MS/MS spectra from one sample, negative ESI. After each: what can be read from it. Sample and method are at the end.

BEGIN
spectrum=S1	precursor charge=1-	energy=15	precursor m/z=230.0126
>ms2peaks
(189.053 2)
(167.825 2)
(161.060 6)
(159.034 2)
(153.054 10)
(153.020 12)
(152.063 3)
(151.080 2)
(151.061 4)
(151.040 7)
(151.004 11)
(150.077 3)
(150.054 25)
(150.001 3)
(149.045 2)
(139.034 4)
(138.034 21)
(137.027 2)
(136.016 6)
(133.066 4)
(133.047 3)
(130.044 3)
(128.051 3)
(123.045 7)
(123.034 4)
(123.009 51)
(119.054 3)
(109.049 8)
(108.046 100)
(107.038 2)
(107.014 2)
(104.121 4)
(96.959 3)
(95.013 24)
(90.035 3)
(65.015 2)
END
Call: C8H8NO5S-; most likely C8H9NO5S as [M-H]-. No structure assigned. (p = 0.81). RT 132 s.
Peak assignments: m/z 95.013 C5H3O2- (C3H5NO3S lost); m/z 108.046 C6H6NO- (C2H2O4S lost); m/z 123.045 C7H7O2- (CHNO3S lost); m/z 151.040 C8H7O3- (HNO2S lost); m/z 153.020 C7H5O4- (CH3NOS lost)
Ranked candidates for C8H9NO5S [M-H]-: 2-Hydroxyacetanilide sulfate, CC(=O)Nc1ccccc1OS(=O)(=O)O: 0.10; Paracetamol sulfate, CC(=O)Nc1ccc(OS(=O)(=O)O)cc1: 0.09; CC(=O)Nc1ccc(S(=O)(=O)O)c(O)c1 (in silico): 0.04; none of these: 0.77

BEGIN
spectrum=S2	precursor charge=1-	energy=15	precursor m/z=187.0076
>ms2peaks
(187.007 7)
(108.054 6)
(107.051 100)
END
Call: Ion formula C7H7O4S-; adduct and structure open. Likely class: Organic sulfuric acids and derivatives. (p = 1.00). RT 177 s.
Peak assignments: m/z 107.051 C7H7O- (SO3 lost); m/z 187.007 C7H7O4S- (precursor)

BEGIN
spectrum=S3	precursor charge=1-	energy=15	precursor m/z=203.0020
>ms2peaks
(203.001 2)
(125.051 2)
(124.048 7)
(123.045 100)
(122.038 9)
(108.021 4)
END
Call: C7H7O5S-; most likely C7H8O5S as [M-H]-. No structure assigned. Likely class: Organic sulfuric acids and derivatives. (p = 0.97). RT 180 s.
Peak assignments: m/z 123.045 C7H7O2- (SO3 lost); m/z 203.001 C7H7O5S- (precursor)
Ranked candidates for C7H8O5S [M-H]-: 2-Methoxyphenol sulfate, COc1ccccc1OS(=O)(=O)O: 0.26; 3-Methoxyphenol sulfate, COc1cccc(OS(=O)(=O)O)c1: 0.07; none of these: 0.67

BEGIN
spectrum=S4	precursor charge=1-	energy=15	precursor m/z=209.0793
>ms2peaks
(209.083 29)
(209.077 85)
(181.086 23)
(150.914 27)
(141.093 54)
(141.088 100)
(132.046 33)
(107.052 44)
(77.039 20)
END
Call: Ion formula C9H14NaO4-; adduct and structure open. Another ion of the same compound would help confirm this. (p = 0.98). RT 251 s.
Peak assignments: m/z 77.039 C6H5- (C3H9NaO4 lost); m/z 141.093 C8H13O2- (CHNaO2 lost)

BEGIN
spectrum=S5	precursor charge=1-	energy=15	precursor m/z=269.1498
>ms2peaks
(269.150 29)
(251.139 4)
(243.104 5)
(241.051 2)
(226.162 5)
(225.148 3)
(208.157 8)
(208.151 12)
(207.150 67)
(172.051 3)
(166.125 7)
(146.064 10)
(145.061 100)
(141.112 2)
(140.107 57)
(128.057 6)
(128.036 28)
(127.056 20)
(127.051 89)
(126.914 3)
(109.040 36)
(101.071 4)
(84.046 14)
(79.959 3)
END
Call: Ion formula C13H21N2O4-; adduct and structure open. (p = 1.00). RT 268 s.
Peak assignments: m/z 84.046 C4H6NO- (C9H15NO3 lost); m/z 109.040 C5H5N2O- (C8H16O3 lost); m/z 127.051 C5H7N2O2- (C8H14O2 lost); m/z 127.056 C10H7- (C3H14N2O4 lost); m/z 128.036 C5H6NO3- (C8H15NO lost); m/z 140.107 C8H14NO- (C5H7NO3 lost); m/z 145.061 C5H9N2O3- (C8H12O lost); m/z 166.125 C10H16NO- (C3H5NO3 lost); m/z 207.150 C12H19N2O- (CH2O3 lost); m/z 269.150 C13H21N2O4- (precursor)

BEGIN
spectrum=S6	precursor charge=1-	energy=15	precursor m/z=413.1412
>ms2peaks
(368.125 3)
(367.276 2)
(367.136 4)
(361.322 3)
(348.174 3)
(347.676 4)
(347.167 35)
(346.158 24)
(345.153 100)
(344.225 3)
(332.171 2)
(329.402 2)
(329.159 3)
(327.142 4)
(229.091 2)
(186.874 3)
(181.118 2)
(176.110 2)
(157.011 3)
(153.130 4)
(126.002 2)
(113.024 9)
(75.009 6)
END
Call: Ion formula C17H26NaO10-; adduct and structure open. Another ion of the same compound would help confirm this. (p = 0.93). RT 281 s.
Peak assignments: m/z 75.009 C2H3O3-; m/z 113.024 C5H5O3-; m/z 153.130 C10H17O-; m/z 327.142 C14H24NaO7- (C3H2O3 lost)

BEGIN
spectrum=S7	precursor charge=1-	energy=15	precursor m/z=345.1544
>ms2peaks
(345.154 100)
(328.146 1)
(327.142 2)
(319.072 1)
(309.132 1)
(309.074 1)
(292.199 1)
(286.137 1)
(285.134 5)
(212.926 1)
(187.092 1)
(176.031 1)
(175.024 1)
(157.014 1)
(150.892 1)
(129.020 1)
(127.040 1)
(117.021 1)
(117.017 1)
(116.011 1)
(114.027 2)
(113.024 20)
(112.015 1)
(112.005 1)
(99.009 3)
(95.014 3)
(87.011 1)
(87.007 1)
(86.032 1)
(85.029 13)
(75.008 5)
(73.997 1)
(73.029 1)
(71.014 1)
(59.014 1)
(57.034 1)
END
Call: Ion formula C16H25O8-; adduct and structure open. (p = 1.00). RT 291 s.
Peak assignments: m/z 59.014 C2H3O2-; m/z 71.014 C3H3O2-; m/z 73.029 C3H5O2-; m/z 75.008 C2H3O3-; m/z 85.029 C4H5O2-; m/z 95.014 C5H3O2-; m/z 99.009 C4H3O3-; m/z 113.024 C5H5O3-; m/z 127.040 C6H7O3-; m/z 129.020 C5H5O4-; m/z 157.014 C6H5O5- (C10H20O3 lost); m/z 285.134 C14H21O6- (C2H4O2 lost); m/z 309.132 C16H21O6- (2 H2O lost); m/z 327.142 C16H23O7- (H2O lost); m/z 345.154 C16H25O8- (precursor)

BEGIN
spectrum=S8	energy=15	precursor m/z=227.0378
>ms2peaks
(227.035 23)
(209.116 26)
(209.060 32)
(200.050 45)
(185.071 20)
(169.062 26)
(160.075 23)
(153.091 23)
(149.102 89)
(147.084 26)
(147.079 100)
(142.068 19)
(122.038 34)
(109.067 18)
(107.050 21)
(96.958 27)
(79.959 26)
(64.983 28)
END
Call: No annotation. RT 390 s.

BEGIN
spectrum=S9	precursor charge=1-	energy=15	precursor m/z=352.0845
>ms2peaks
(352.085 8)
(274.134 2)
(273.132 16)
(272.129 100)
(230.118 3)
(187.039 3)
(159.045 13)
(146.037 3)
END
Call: C16H18NO6S-; most likely C16H19NO6S as [M-H]-. No structure assigned. (p = 0.95). RT 401 s.
Peak assignments: m/z 159.045 C10H7O2- (C6H11NO4S lost); m/z 272.129 C16H18NO3- (SO3 lost); m/z 352.085 C16H18NO6S- (precursor)

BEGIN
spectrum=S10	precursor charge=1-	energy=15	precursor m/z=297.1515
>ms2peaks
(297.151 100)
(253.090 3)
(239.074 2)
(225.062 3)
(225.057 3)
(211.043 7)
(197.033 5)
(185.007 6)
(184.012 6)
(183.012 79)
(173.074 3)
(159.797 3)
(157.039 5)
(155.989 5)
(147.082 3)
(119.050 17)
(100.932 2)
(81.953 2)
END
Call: C16H25O3S-; most likely C16H26O3S as [M-H]-. No structure assigned. (p = 0.96). RT 647 s.
Peak assignments: m/z 119.050 C8H7O- (C8H18O2S lost); m/z 183.012 C8H7O3S- (C8H18 lost); m/z 211.043 C10H11O3S- (C6H14 lost); m/z 297.151 C16H25O3S- (precursor)
Ranked candidates for C16H26O3S [M-H]-: 4-decan-5-ylbenzenesulfonic acid, CCCCCC(CCCC)c1ccc(S(=O)(=O)O)cc1: 0.13; 4-decan-3-ylbenzenesulfonic acid, CCCCCCCC(CC)c1ccc(S(=O)(=O)O)cc1: 0.04; C10-LAS, CCCCCCC(CCC)c1ccc(S(=O)(=O)O)cc1: 0.04; none of these: 0.79

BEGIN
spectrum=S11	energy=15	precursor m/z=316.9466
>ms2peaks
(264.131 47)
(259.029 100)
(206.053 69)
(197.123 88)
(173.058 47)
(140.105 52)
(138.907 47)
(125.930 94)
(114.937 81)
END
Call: No confident match or formula. RT 691 s.

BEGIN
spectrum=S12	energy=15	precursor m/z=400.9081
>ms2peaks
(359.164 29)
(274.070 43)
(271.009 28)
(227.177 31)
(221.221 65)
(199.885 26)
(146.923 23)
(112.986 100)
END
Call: Unassigned. RT 712 s.

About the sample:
Mass spectrometer: Waters SYNAPT G2-S
